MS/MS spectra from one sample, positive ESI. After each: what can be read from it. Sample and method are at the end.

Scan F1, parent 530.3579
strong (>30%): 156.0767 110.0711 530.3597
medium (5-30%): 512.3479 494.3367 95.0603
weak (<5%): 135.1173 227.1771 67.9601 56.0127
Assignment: Level 2: His-CDCA | C30H47N3O5 | [M+H]+ | CC(CCC(=O)NC(Cc1c[nH]cn1)C(=O)O)C1CCC2C3C(O)CC4CC(O)CCC4(C)C3CCC12C Alternative with the same formula: His-HDCA (CC(CCC(=O)NC(Cc1c[nH]cn1)C(=O)O)C1CCC2C3CC(O)C4CC(O)CCC4(C)C3CCC12C). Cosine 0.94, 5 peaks. Retention 4.5 min.

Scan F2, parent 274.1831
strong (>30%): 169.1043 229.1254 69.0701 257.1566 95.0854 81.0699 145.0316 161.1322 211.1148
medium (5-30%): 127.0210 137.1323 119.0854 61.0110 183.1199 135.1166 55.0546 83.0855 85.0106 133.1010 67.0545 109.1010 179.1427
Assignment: The ion is C14H28NO2S+. Confidence 0.93. Retention 4.5 min.

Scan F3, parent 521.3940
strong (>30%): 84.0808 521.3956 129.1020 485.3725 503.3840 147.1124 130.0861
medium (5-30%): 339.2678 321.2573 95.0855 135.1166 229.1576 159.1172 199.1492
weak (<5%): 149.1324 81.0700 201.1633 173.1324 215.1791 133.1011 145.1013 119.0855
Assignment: Fragments: 129.1020 C6H13N2O+, 84.0808 C5H10N+. C30H53N2O5+; most likely C30H52N2O5 as [M+H]+. No structure assigned. Confidence 0.97. Retention 4.5 min.

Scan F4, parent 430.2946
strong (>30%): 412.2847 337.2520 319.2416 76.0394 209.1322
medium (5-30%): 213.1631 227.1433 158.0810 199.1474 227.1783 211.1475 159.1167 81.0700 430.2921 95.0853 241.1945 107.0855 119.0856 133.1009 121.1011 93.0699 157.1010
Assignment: Neutral formula C26H43NO6 ([M+H-2H2O]+); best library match glycocholic acid, SMILES CC(CCC(=O)NCC(=O)O)C1CCC2C3C(O)CC4CC(O)CCC4(C)C3CC(O)C12C. Compound class: Lipids and lipid-like molecules > Steroids and steroid derivatives. Retention 4.5 min.

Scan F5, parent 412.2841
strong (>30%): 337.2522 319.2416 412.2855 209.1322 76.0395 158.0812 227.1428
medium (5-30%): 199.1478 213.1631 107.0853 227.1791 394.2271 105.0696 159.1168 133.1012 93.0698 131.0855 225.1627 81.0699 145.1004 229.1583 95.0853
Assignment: C26H38NO3+; most likely C26H41NO5 as [M+H-2H2O]+. No structure assigned. Class: Steroids and steroid derivatives. Confidence 0.90. Retention 4.5 min.

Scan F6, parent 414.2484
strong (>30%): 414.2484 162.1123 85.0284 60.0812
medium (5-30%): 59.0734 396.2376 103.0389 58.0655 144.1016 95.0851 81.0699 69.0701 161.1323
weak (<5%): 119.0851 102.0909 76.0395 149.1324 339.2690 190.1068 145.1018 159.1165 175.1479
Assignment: C21H36NO7+; most likely C21H35NO7 as [M+H]+. No structure assigned. Confidence 0.91. Retention 4.6 min.

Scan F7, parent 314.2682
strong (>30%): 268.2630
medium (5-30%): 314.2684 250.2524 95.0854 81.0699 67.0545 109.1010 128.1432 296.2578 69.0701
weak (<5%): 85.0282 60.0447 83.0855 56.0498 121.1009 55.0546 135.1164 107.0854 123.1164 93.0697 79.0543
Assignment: Level 3: related to the [M+H-H2O]+ ion of Thr-C15:0, CCCCCCCCCCCCCCC(=O)NC(C(=O)O)C(C)O, with -C (-12.0000 Da). That gives C18H36NO3+. The scaffold is a hypothesis. Retention 4.6 min.

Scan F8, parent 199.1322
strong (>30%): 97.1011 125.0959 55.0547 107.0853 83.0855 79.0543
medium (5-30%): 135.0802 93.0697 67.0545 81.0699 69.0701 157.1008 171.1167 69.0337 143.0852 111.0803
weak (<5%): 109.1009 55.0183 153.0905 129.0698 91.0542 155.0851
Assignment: Main product ions: 125.0959 C8H13O+, 97.1011 C7H13+, 55.0547 C4H7+. Level 3: related to the [M+H-H2O]+ ion of Azelaic acid, O=C(O)CCCCCCCC(=O)O, with +C2H4 (+28.0313 Da). That gives C11H19O3+. Probably C2H4 more (chain two carbons longer, or two methyls); the site is not known. The formula is firmer than the structure. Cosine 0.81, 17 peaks. Retention 4.6 min.

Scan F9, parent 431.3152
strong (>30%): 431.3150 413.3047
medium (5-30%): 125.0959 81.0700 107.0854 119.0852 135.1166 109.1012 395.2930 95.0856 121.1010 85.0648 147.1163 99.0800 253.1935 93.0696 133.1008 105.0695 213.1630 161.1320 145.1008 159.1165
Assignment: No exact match. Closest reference: Deoxycholic acid, CC(CCC(=O)O)C1CCC2C3CCC4CC(O)CCC4(C)C3CC(O)C12C ([M+H-H2O]+ 375.2894), shifted by +56.0262 (+C3H4O). Ion formula C27H43O4+. The formula is firmer than the structure. Retention 4.6 min.

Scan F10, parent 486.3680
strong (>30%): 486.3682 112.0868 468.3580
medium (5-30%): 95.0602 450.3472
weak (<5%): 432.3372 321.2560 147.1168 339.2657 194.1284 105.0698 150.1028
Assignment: C29H48N3O3+; most likely C29H47N3O3 as [M+H]+. No structure assigned. Class: Steroids and steroid derivatives. Confidence 0.97. Retention 4.6 min.
Chance of each structure for C29H47N3O3 [M+H]+: 0.10 CC(CCC(=O)NCCc1cnc[nH]1)C1CCC2C3CC(O)C4CC(O)CCC4(C)C3CCC12C (in silico) | 0.90 other

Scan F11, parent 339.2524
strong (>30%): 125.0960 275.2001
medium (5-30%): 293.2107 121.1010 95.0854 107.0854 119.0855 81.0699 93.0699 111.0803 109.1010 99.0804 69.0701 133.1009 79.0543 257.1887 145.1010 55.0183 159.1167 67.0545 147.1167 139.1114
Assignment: Main product ions: 293.2107 C18H29O3+, 275.2001 C18H27O2+, 125.0960 C8H13O+, 119.0855 C9H11+, 107.0854 C8H11+, 95.0854 C7H11+. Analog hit: FA 18:2;O3 | [M+H-H2O]+ | delta +28.0313 | +C2H4. That gives C20H35O4+. Treat the relationship as a lead only. Retention 4.6 min.

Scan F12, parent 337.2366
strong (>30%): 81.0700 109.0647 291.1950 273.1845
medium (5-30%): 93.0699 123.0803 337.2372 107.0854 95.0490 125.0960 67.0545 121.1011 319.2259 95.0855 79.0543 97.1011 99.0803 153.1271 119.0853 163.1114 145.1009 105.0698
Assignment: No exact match. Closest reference: FA 18:3;O2 ([M+H-H2O]+ 293.2111), shifted by +44.0262 (+C2H4O). Ion formula C20H33O4+. The scaffold is a hypothesis. Retention 4.6 min.

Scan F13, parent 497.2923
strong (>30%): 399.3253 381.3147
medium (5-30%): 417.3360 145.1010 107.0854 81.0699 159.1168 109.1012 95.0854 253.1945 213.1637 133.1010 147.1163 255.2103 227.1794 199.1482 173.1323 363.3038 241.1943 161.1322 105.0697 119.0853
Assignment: The ion is C27H45O6S+. Class: Steroids and steroid derivatives. Confidence 1.00. Retention 4.7 min.

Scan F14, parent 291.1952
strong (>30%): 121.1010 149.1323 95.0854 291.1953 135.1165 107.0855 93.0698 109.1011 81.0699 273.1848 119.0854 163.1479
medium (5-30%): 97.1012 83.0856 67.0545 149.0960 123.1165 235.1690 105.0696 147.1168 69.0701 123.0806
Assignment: Fragments: 149.1323 C11H17+, 135.1165 C10H15+, 107.0855 C8H11+, 95.0854 C7H11+. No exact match. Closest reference: FA 18:3;O ([M+H-H2O]+ 277.2162), shifted by +13.9793 (+O -H2). That gives C18H27O3+. Suggests CH2 oxidized to a carbonyl. The link is tentative. Possibly an in-source product of F12. Retention 4.7 min.

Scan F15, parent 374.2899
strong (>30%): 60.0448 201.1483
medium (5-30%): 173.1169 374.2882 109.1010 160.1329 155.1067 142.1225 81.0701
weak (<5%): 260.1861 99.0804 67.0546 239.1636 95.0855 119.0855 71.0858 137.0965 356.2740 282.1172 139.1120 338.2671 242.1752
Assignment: Fragments: 201.1483 C11H21O3+, 173.1169 C9H17O3+, 60.0448 C2H6NO+. The ion is C20H40NO5+. Confidence 0.94. Retention 4.7 min.

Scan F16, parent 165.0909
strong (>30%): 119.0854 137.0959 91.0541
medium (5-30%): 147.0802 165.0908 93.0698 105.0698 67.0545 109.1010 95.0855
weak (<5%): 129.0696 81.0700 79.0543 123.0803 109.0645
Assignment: The ion is C10H13O2+. Confidence 1.00. Retention 4.7 min.

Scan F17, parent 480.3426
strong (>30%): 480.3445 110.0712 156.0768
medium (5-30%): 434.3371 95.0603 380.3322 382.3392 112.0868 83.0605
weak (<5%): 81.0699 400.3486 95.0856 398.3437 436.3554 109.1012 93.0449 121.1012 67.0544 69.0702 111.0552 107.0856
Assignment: Peaks explained: 434.3371 C25H44N3O3+, 156.0768 C6H10N3O2+, 110.0712 C5H8N3+, 95.0603 C5H7N2+. C26H46N3O5+; most likely C26H45N3O5 as [M+H]+. No structure assigned. Class: Carboxylic acids and derivatives. Confidence 0.95. Retention 4.8 min.
Chance of each structure for C26H45N3O5 [M+H]+: 0.23 O=C(O)CCCCCCCCCCCCCCCCCCC(=O)NC(Cc1cnc[nH]1)C(=O)O (in silico) | 0.77 other

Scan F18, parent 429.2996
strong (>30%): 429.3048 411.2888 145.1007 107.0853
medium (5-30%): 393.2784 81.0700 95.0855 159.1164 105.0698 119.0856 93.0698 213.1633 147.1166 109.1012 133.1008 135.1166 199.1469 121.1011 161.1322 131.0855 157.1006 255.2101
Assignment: Fragments: 411.2888 C27H39O3+, 145.1007 C11H13+, 107.0853 C8H11+. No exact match. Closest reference: Gitoxigenin, CC12CCC(O)CC1CCC1C2CCC2(C)C(C3=CC(=O)OC3)C(O)CC12O ([M+H-H2O]+ 373.2373), shifted by +56.0626 (+C4H8). Ion formula C27H41O4+. The link is tentative. Retention 4.8 min.

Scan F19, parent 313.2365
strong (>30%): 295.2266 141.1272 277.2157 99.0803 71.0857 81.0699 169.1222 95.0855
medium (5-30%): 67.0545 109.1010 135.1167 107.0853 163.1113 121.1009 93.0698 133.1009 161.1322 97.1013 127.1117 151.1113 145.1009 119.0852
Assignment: Fragments: 295.2266 C18H31O3+, 277.2157 C18H29O2+, 99.0803 C6H11O+, 71.0857 C5H11+. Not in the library, but it fragments like FA 18:2;O offset by +15.9949 = +O. That gives C18H32O4 ([M+H]+). Probably an extra oxygen (hydroxylated or oxidized form); the site is not known. The link is tentative. Retention 4.8 min.

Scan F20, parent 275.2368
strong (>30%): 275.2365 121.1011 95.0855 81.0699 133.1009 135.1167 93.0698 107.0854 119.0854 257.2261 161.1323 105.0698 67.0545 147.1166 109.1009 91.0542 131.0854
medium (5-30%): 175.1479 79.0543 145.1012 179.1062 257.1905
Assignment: Main product ions: 133.1009 C10H13+, 95.0855 C7H11+, 81.0699 C6H9+. The ion is C19H31O+. Confidence 1.00. Retention 4.8 min.

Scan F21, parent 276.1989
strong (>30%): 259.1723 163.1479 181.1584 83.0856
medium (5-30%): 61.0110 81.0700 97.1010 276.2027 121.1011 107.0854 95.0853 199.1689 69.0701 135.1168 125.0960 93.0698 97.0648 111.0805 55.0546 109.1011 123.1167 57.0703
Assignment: Best formula C14H29NO2S as [M+H]+; not identified further. Retention 4.9 min.

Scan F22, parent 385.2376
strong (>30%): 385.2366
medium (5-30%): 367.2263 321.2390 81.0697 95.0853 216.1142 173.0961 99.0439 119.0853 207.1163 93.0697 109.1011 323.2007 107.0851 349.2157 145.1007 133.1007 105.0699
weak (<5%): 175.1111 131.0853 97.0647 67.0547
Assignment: Assigned ions: 367.2263 C24H31O3+, 173.0961 C12H13O+, 119.0853 C9H11+, 99.0439 C5H7O2+, 95.0853 C7H11+, 81.0697 C6H9+. The ion is C24H33O4+. Confidence 0.99. Retention 4.9 min.

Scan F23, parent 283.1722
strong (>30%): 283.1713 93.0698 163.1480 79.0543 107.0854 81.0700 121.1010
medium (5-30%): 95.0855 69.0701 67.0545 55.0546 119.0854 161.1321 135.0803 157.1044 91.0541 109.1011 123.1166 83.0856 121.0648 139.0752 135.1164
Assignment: The ion is C16H27O2S+. Another ion of the same compound would help confirm this. Confidence 0.92. Retention 4.9 min.

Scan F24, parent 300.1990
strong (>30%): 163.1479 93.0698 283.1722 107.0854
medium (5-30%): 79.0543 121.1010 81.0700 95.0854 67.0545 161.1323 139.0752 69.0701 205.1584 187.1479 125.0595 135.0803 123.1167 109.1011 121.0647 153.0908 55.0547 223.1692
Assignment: Fragments: 283.1722 C16H27O2S+, 163.1479 C12H19+, 107.0854 C8H11+, 93.0698 C7H9+, 81.0700 C6H9+, 79.0543 C6H7+. The ion is C16H30NO2S+. Confidence 0.93. Retention 4.9 min.

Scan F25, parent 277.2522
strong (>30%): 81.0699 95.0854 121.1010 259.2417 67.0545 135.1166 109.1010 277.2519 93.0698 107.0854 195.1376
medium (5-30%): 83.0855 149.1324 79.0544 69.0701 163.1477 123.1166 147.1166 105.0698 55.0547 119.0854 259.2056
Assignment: Fragment formulas: 259.2417 C19H31+, 95.0854 C7H11+, 81.0699 C6H9+. The ion is C19H33O+. Confidence 1.00. Retention 5.0 min.

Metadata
Source given for the study: environmental samples
MS platform: Q Exactive
Study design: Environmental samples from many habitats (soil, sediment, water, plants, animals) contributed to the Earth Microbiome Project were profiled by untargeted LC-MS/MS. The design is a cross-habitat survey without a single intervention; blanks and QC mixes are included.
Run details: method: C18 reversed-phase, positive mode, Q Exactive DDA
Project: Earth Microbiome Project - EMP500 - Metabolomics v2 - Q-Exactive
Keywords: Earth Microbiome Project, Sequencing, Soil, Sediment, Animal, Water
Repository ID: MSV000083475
